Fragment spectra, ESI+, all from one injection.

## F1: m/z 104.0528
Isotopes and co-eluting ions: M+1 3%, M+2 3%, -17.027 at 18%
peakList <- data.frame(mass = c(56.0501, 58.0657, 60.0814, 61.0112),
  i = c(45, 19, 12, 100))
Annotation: Ion C4H10NS+, likely [M+H]+ of C4H9NS; structure open. Confidence 0.99. Eluted at 135 s. Energy setting: 30.
Peaks: 56.0501: C3H6N+ loss of CH4S; 58.0657: C3H8N+ loss of CH2S; 60.0814: C3H10N+ loss of CS; 61.0112: C2H5S+ loss of C2H5N
Ranked candidates for C4H9NS [M+H]+: CSCCC=N (in silico) (0.15); 1-(methylsulfanylmethyl)aziridine, CSCN1CC1 (0.08); N-(methylsulfanylmethyl)ethenamine, C=CNCSC (0.07); none of these (0.70)

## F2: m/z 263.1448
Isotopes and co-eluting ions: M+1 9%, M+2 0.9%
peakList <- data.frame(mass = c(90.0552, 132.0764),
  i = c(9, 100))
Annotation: Composition C8H19N6O4+; not identified further. Class: Carboxylic acids and derivatives. Confidence 1.00. Eluted at 86 s. Energy setting: 30.
Peaks: 90.0552: C3H8NO2+; 132.0764: C4H10N3O2+

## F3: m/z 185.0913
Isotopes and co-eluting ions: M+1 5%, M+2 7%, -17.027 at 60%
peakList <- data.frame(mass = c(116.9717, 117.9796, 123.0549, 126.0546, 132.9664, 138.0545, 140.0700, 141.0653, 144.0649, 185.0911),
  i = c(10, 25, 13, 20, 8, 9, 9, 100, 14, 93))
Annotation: Ion formula probably C8H13N2O3+. Confidence 0.52. Eluted at 157 s. Energy setting: 30.
Peaks: 123.0549: C6H7N2O+ loss of C2H6O2; 126.0546: C6H8NO2+ loss of C2H5NO; 138.0545: C7H8NO2+ loss of CH5NO; 140.0700: C7H10NO2+ loss of CH3NO; 141.0653: C6H9N2O2+ loss of C2H4O; 144.0649: C6H10NO3+ loss of C2H3N; 185.0911: C8H13N2O3+ precursor

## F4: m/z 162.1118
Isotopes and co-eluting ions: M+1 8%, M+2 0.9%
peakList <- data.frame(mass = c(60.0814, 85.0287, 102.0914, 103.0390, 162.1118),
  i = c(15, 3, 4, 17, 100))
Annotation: Composition C7H16NO3+; not identified further. Confidence 1.00. Eluted at 82 s. Energy setting: 30.
Peaks: 60.0814: C3H10N+; 85.0287: C4H5O2+ loss of C3H11NO; 102.0914: C5H12NO+ loss of C2H4O2; 103.0390: C4H7O3+ loss of C3H9N; 162.1118: C7H16NO3+ precursor

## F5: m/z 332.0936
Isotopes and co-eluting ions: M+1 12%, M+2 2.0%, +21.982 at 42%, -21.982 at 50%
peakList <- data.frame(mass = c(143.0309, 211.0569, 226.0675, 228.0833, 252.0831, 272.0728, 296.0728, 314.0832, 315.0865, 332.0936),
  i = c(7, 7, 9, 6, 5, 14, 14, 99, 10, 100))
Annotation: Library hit: N-acetylneuraminate; C11H19NO9; [M+Na]+; CC(=O)NC1C(O)CC(O)(C(=O)O)OC1C(O)C(O)CO. Isomers are not excluded. Eluted at 85 s. Energy setting: 30.
Peaks: 143.0309: C4H8NaO4+; 211.0569: C8H12NaO5+; 226.0675: C8H13NNaO5+; 228.0833: C8H15NNaO5+; 252.0831: C10H15NNaO5+ loss of CH4O4; 272.0728: C9H15NNaO7+ loss of C2H4O2; 314.0832: C11H17NNaO8+ loss of H2O; 332.0936: C11H19NNaO9+ precursor

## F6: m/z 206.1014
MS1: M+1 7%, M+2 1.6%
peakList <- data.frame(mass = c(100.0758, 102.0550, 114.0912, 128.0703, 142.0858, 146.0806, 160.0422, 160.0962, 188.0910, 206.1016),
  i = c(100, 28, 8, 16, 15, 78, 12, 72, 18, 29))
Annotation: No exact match. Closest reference: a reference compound, CC(O)CNC(CO)C(=O)O ([M+H]+ 164.0917), shifted by +42.0106 (+C2H2O). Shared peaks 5, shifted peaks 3. That gives C8H15NO5 ([M+H]+). Probably an acetyl group added; the site is not known. Treat the relationship as a lead only. Eluted at 147 s. Energy setting: 30.
Peaks: 100.0758: C5H10NO+; 102.0550: C4H8NO2+; 114.0912: C6H12NO+ loss of C2H4O4; 128.0703: C6H10NO2+ loss of C2H6O3; 142.0858: C7H12NO2+ loss of CH2O2 + H2O; 146.0806: C6H12NO3+ loss of C2H4O2; 160.0962: C7H14NO3+ loss of CH2O2; 188.0910: C8H14NO4+ loss of H2O; 206.1016: C8H16NO5+ precursor

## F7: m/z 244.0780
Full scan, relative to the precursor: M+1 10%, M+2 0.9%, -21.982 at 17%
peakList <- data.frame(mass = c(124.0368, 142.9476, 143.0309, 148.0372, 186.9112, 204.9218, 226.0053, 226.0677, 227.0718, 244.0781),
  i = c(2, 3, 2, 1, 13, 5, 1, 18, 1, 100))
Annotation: Ion C8H15NNaO6+, likely [M+Na]+ of C8H15NO6; structure open. Confidence 1.00. Eluted at 83 s. Energy setting: 30.
Peaks: 124.0368: C4H7NNaO2+; 143.0309: C4H8NaO4+; 226.0677: C8H13NNaO5+ loss of H2O; 244.0781: C8H15NNaO6+ precursor
Ranked candidates for C8H15NO6 [M+Na]+: N-Acetyl-D-Mannosamine, CC(=O)NC(C=O)C(O)C(O)C(O)CO (0.30); N-acetylglucosamine, CC(=O)NC1C(O)OC(CO)C(O)C1O (0.10); O=CCNC1C(O)OC(CO)C(O)C1O (0.04); none of these (0.56)

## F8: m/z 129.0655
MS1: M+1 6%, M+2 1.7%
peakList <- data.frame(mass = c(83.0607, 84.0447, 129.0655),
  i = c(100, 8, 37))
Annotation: Composition C5H9N2O2+; not identified further. Class: Carboxylic acids and derivatives. Confidence 1.00. Eluted at 85 s. Energy setting: 30.
Peaks: 83.0607: C4H7N2+ loss of CH2O2; 84.0447: C4H6NO+ loss of CH3NO; 129.0655: C5H9N2O2+ precursor
Ranked candidates: Glutamine, NC(=O)CCC(N)C(=O)O as [M+H-H2O]+ (0.30); 2-Amino-4-cyanobutanoic acid, N#CCCC(N)C(=O)O as [M+H]+ (0.17); 5-amino-3,4-dihydro-2H-pyrrole-2-carboxylic acid, NC1=NC(C(=O)O)CC1 as [M+H]+ (0.06); none of these (0.47)

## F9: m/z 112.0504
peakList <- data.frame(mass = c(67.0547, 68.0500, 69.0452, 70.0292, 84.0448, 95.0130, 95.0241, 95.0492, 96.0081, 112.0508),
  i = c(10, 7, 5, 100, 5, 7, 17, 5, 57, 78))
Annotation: Ion C4H6N3O+, likely [M+H]+ of C4H5N3O; structure open. Confidence 0.98. Eluted at 363 s. Energy setting: 30.
Peaks: 69.0452: C3H5N2+ loss of HNCO; 70.0292: C3H4NO+ loss of CH2N2; 95.0241: C4H3N2O+ loss of NH3; 112.0508: C4H6N3O+ precursor
Ranked candidates for C4H5N3O [M+H]+: Isocytosine, Nc1nc(=O)cc[nH]1 (0.28); 4-amino-5H-pyrimidin-2-one, NC1=NC(=O)N=CC1 (0.06); none of these (0.66)

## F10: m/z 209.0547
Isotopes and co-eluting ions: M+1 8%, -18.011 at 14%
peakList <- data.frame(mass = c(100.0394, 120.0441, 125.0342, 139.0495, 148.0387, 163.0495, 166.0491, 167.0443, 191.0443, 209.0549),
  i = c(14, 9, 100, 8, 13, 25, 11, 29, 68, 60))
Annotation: Composition C9H9N2O4+; not identified further. Confidence 0.99. Eluted at 144 s. Energy setting: 30.
Peaks: 100.0394: C4H6NO2+; 120.0441: C7H6NO+ loss of C2H3NO3; 125.0342: C5H5N2O2+ loss of C4H4O2; 139.0495: C6H7N2O2+ loss of C3H2O2; 148.0387: C8H6NO2+ loss of CH3NO2; 163.0495: C8H7N2O2+ loss of CH2O2; 166.0491: C8H8NO3+ loss of HNCO; 167.0443: C7H7N2O3+ loss of C2H2O; 191.0443: C9H7N2O3+ loss of H2O; 209.0549: C9H9N2O4+ precursor

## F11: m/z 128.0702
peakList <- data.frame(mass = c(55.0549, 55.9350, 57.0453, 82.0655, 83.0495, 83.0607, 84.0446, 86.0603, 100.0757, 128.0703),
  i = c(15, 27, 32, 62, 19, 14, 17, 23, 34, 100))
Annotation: Composition C6H10NO2+; not identified further. May be an in-source fragment. Confidence 0.92. Eluted at 161 s. Energy setting: 30.
Peaks: 55.0549: C4H7+ loss of C2H3NO2; 82.0655: C5H8N+ loss of CH2O2; 83.0495: C5H7O+ loss of CH3NO; 84.0446: C4H6NO+ loss of C2H4O; 86.0603: C4H8NO+ loss of C2H2O; 100.0757: C5H10NO+ loss of CO; 128.0703: C6H10NO2+ precursor

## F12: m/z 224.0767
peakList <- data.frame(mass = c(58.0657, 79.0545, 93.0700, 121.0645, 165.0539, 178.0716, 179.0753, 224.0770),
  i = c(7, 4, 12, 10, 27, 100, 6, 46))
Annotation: Ion C8H10N5O3+, likely [M+H]+ of C8H9N5O3; structure open. Confidence 0.97. Eluted at 480 s. Energy setting: 30.
Peaks: 165.0539: C7H7N3O2+•; 178.0716: C7H8N5O+ loss of CH2O2; 224.0770: C8H10N5O3+ precursor
Ranked candidates for C8H9N5O3 [M+H]+: 2-[(6-oxo-1,7-dihydropurin-2-yl)amino]propanoic acid, CC(Nc1nc2nc[nH]c2c(=O)[nH]1)C(=O)O (0.49); N2-Carboxyethyl-guanine, O=C(O)CCNc1nc2nc[nH]c2c(=O)[nH]1 (0.08); none of these (0.43)

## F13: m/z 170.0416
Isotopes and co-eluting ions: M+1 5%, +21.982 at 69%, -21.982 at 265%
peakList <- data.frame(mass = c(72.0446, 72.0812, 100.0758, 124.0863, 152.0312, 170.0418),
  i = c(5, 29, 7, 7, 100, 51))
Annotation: Best structure, with high confidence: glutamic acid, NC(CCC(=O)O)C(=O)O (C5H9NO4, [M+Na]+). Confidence 0.92. Eluted at 80 s. Energy setting: 30.
Peaks: 72.0446: C3H6NO+ loss of C2H3NaO3; 152.0312: C5H7NNaO3+ loss of H2O; 170.0418: C5H9NNaO4+ precursor
Ranked candidates for C5H9NO4 [M+Na]+: glutamic acid, NC(CCC(=O)O)C(=O)O (0.92); none of these (0.08)

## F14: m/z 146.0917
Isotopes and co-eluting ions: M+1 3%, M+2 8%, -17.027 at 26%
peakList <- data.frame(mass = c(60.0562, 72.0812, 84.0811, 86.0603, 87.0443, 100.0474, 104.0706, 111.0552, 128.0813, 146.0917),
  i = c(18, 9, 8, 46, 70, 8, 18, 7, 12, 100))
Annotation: Formula C5H11N3O2, ion [M+H]+. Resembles 4-guanidinobutanoic acid (N=C(N)NCCCC(=O)O) but not peak for peak; possibly an isomer. Compound class: Organic acids and derivatives / Carboxylic acids and derivatives. Eluted at 127 s. Energy setting: 30.
Peaks: 86.0603: C4H8NO+ loss of CH4N2O; 87.0443: C4H7O2+ loss of CH5N3; 104.0706: C4H10NO2+ loss of CH2N2; 111.0552: C5H7N2O+ loss of H2O + NH3; 128.0813: C5H10N3O+ loss of H2O; 146.0917: C5H12N3O2+ precursor

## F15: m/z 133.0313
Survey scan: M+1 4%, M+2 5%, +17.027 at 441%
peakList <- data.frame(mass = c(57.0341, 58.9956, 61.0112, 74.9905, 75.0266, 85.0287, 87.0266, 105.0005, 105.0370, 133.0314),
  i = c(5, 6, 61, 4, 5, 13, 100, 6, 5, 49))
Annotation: Ion C5H9O2S+, likely [M+H]+ of C5H8O2S; structure open. Class: Lactones. Confidence 0.93. Eluted at 133 s. Energy setting: 30.
Peaks: 57.0341: C3H5O+ loss of C2H4OS; 58.9956: C2H3S+ loss of C3H6O2; 61.0112: C2H5S+ loss of C3H4O2; 74.9905: C2H3OS+ loss of C3H6O; 75.0266: C3H7S+ loss of C2H2O2; 85.0287: C4H5O2+ loss of CH4S; 87.0266: C4H7S+ loss of CH2O2; 105.0005: C3H5O2S+ loss of C2H4; 105.0370: C4H9OS+ loss of CO; 133.0314: C5H9O2S+ precursor
Ranked candidates for C5H8O2S [M+H]+: 3-methylsulfanyloxolan-2-one, CSC1CCOC1=O (0.42); none of these (0.58)

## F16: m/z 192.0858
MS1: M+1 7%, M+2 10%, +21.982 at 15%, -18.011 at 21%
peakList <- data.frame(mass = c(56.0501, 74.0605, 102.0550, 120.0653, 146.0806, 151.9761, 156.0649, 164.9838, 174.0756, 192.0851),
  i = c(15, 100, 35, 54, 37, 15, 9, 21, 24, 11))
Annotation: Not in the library, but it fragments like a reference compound (CC(=O)NC(C(=O)O)C(C)O) offset by +30.0106 = +CH2O. (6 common, 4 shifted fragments) That gives C7H13NO5 ([M+H]+). The link is tentative. Eluted at 299 s. Energy setting: 30.
Peaks: 56.0501: C3H6N+; 74.0605: C3H8NO+; 102.0550: C4H8NO2+ loss of C3H6O3; 120.0653: C4H10NO3+ loss of C3H4O2; 146.0806: C6H12NO3+ loss of CH2O2; 156.0649: C7H10NO3+ loss of 2 H2O; 174.0756: C7H12NO4+ loss of H2O; 192.0851: C7H14NO5+ precursor

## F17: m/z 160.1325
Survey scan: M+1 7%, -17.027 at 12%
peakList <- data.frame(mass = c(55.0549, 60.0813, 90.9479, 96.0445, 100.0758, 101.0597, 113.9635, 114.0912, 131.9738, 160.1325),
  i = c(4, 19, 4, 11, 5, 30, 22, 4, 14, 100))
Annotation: Composition C8H18NO2+; not identified further. Confidence 0.99. Eluted at 123 s. Energy setting: 30.
Peaks: 55.0549: C4H7+; 60.0813: C3H10N+; 100.0758: C5H10NO+ loss of C3H8O; 101.0597: C5H9O2+ loss of C3H9N; 114.0912: C6H12NO+ loss of C2H6O; 160.1325: C8H18NO2+ precursor

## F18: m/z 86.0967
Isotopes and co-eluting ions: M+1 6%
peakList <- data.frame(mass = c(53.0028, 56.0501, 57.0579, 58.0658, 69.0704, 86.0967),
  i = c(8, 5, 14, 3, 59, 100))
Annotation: Unknown. Eluted at 213 s. Energy setting: 30.

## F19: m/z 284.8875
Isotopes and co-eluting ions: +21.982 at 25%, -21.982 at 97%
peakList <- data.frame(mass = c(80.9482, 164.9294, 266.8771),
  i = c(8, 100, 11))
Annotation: No annotation. Eluted at 74 s. Energy setting: 30.

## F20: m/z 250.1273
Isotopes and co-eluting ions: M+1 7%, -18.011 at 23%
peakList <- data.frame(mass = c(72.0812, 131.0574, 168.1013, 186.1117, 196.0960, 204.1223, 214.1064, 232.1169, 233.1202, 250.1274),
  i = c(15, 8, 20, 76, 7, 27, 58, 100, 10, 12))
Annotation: Ion C10H20NO6+, likely [M+H]+ of C10H19NO6; structure open. Class: Carboxylic acids and derivatives. Confidence 0.99. Eluted at 144 s. Energy setting: 30.
Peaks: 72.0812: C4H10N+; 168.1013: C9H14NO2+ loss of CH6O4; 186.1117: C9H16NO3+ loss of CH2O2 + H2O; 196.0960: C10H14NO3+ loss of 3 H2O; 204.1223: C9H18NO4+ loss of CH2O2; 214.1064: C10H16NO4+ loss of 2 H2O; 232.1169: C10H18NO5+ loss of H2O; 250.1274: C10H20NO6+ precursor
Ranked candidates for C10H19NO6 [M+H]+: CC(C)C(NCC1(O)OCC(O)C1O)C(=O)O (in silico) (0.14); CC(C)C(NCC(=O)C(O)C(O)CO)C(=O)O (0.13); O=C(O)CCCCNCC1(O)OCC(O)C1O (0.04); none of these (0.69)

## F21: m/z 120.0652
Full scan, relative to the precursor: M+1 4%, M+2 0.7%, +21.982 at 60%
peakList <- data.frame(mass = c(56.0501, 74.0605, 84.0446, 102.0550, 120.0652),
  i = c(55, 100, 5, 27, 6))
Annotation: Ion C4H10NO3+, likely [M+H]+ of C4H9NO3; structure open. Class: Carboxylic acids and derivatives. Confidence 1.00. Eluted at 78 s. Energy setting: 30.
Peaks: 56.0501: C3H6N+ loss of CH2O2 + H2O; 74.0605: C3H8NO+ loss of CH2O2; 84.0446: C4H6NO+ loss of 2 H2O; 102.0550: C4H8NO2+ loss of H2O; 120.0652: C4H10NO3+ precursor
Ranked candidates for C4H9NO3 [M+H]+: threonine, CC(O)C(N)C(=O)O (0.16); none of these (0.84)

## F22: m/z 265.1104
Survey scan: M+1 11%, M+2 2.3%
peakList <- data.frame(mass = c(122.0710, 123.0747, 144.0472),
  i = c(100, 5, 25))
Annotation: Composition C12H17N4OS+; not identified further. Confidence 1.00. Eluted at 83 s. Energy setting: 30.
Peaks: 122.0710: C6H8N3+; 144.0472: C6H10NOS+

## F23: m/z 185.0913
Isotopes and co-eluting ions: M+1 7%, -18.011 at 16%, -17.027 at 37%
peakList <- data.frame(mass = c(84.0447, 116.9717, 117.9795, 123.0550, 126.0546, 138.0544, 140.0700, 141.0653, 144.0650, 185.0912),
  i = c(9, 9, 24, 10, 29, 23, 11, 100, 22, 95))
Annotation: Ion formula probably C8H13N2O3+. Confidence 0.52. Eluted at 183 s. Energy setting: 30.
Peaks: 84.0447: C4H6NO+; 123.0550: C6H7N2O+ loss of C2H6O2; 126.0546: C6H8NO2+ loss of C2H5NO; 138.0544: C7H8NO2+ loss of CH5NO; 140.0700: C7H10NO2+ loss of CH3NO; 141.0653: C6H9N2O2+ loss of C2H4O; 144.0650: C6H10NO3+ loss of C2H3N; 185.0912: C8H13N2O3+ precursor

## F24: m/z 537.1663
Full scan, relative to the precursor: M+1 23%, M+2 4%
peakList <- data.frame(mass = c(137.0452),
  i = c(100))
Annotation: Composition C20H25N8O10+; not identified further. Confidence 0.99. Eluted at 480 s. Energy setting: 30.
Ranked candidates for C10H12N4O5 [2M+H]+: Inosine, O=c1nc[nH]c2c1ncn2C1OC(CO)C(O)C1O (0.30); Allopurinol riboside, OCC1OC(n2ncc3c(O)ncnc32)C(O)C1O (0.05); none of these (0.65)

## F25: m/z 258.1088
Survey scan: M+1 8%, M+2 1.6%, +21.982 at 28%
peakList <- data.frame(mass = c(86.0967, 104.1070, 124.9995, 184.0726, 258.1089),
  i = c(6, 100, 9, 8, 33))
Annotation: [M]+ of Glycero-3-phosphocholine (C8H21NO6P); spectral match. C[N+](C)(C)CCOP(=O)(O)OCC(O)CO. Compound class: Lipids and lipid-like molecules / Glycerophospholipids. Eluted at 79 s. Energy setting: 30.
Peaks: 86.0967: C5H12N+; 104.1070: C5H14NO+; 124.9995: C2H6O4P+; 184.0726: C5H15NO4P+ loss of C3H6O2; 258.1089: C8H21NO6P+ precursor

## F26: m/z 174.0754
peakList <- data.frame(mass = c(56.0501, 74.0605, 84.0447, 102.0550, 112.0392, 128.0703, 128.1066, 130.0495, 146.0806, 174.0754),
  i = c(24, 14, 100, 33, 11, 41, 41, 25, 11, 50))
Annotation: Composition C7H12NO4+; not identified further. Class: Carboxylic acids and derivatives. Confidence 1.00. Eluted at 145 s. Energy setting: 30.
Peaks: 56.0501: C3H6N+; 74.0605: C3H8NO+; 84.0447: C4H6NO+ loss of C3H6O3; 102.0550: C4H8NO2+ loss of C3H4O2; 112.0392: C5H6NO2+ loss of C2H6O2; 128.0703: C6H10NO2+ loss of CH2O2; 130.0495: C5H8NO3+ loss of C2H4O; 146.0806: C6H12NO3+ loss of CO; 174.0754: C7H12NO4+ precursor
Ranked candidates for C7H13NO5 [M+H-H2O]+: N-lactoylthreonine, CC(O)C(=O)NC(C(=O)O)C(C)O (0.40); CC(NC(C(=O)O)C(C)O)C(=O)O (0.07); none of these (0.53)

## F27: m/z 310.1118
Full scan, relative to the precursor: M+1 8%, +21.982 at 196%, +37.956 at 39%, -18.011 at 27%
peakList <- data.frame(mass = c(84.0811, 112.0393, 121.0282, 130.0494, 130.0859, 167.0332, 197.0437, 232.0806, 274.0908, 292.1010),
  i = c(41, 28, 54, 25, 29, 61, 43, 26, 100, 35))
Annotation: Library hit: N-acetylneuraminate; C11H19NO9; [M+H]+; CC(=O)NC1C(O)CC(O)(C(=O)O)OC1C(O)C(O)CO. Ambiguous: Aceneuramic acid (CC(=O)NC(C(O)CC(=O)C(=O)O)C(O)C(O)C(O)CO) fits too. Eluted at 86 s. Energy setting: 30.
Peaks: 112.0393: C5H6NO2+; 121.0282: C7H5O2+; 130.0494: C5H8NO3+; 167.0332: C8H7O4+; 197.0437: C9H9O5+; 232.0806: C9H14NO6+ loss of C2H6O3

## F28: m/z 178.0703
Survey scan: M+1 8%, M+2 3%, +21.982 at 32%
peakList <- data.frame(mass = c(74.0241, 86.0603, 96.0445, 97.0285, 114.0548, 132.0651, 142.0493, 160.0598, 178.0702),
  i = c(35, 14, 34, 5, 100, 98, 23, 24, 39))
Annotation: Composition C6H12NO5+; not identified further. Class: Carboxylic acids and derivatives. Confidence 1.00. Eluted at 85 s. Energy setting: 30.
Peaks: 74.0241: C2H4NO2+; 86.0603: C4H8NO+ loss of C2H4O4; 96.0445: C5H6NO+ loss of CH6O4; 97.0285: C5H5O2+ loss of CH7NO3; 114.0548: C5H8NO2+ loss of CH2O2 + H2O; 132.0651: C5H10NO3+ loss of CH2O2; 142.0493: C6H8NO3+ loss of 2 H2O; 160.0598: C6H10NO4+ loss of H2O; 178.0702: C6H12NO5+ precursor

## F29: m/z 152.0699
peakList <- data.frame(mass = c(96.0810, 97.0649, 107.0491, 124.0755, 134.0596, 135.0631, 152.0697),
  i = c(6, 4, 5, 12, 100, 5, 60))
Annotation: Composition C8H10NO2+; not identified further. Confidence 1.00. Eluted at 192 s. Energy setting: 30.
Peaks: 96.0810: C6H10N+ loss of C2O2; 97.0649: C6H9O+ loss of C2HNO; 107.0491: C7H7O+ loss of CH3NO; 124.0755: C7H10NO+ loss of CO; 134.0596: C8H8NO+ loss of H2O; 152.0697: C8H10NO2+ precursor

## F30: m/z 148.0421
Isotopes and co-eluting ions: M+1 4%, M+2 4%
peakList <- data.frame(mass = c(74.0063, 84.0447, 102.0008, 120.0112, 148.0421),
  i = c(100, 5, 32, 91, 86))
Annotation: Composition C5H10NO2S+; not identified further. Class: Carboxylic acids and derivatives. Confidence 0.94. Eluted at 119 s. Energy setting: 30.
Peaks: 74.0063: C2H4NS+ loss of C3H6O2; 84.0447: C4H6NO+ loss of CH4OS; 102.0008: C3H4NOS+ loss of C2H6O; 120.0112: C3H6NO2S+ loss of C2H4; 148.0421: C5H10NO2S+ precursor

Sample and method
Source: Homo sapiens
Time: 72 h pyruvate deprivation
Treatment: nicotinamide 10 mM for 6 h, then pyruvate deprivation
Material: colorectal cancer cells
Strain: RKO
Method: positive mode, HSS T3 reversed phase
Sample metadata: genotype: wild-type
Data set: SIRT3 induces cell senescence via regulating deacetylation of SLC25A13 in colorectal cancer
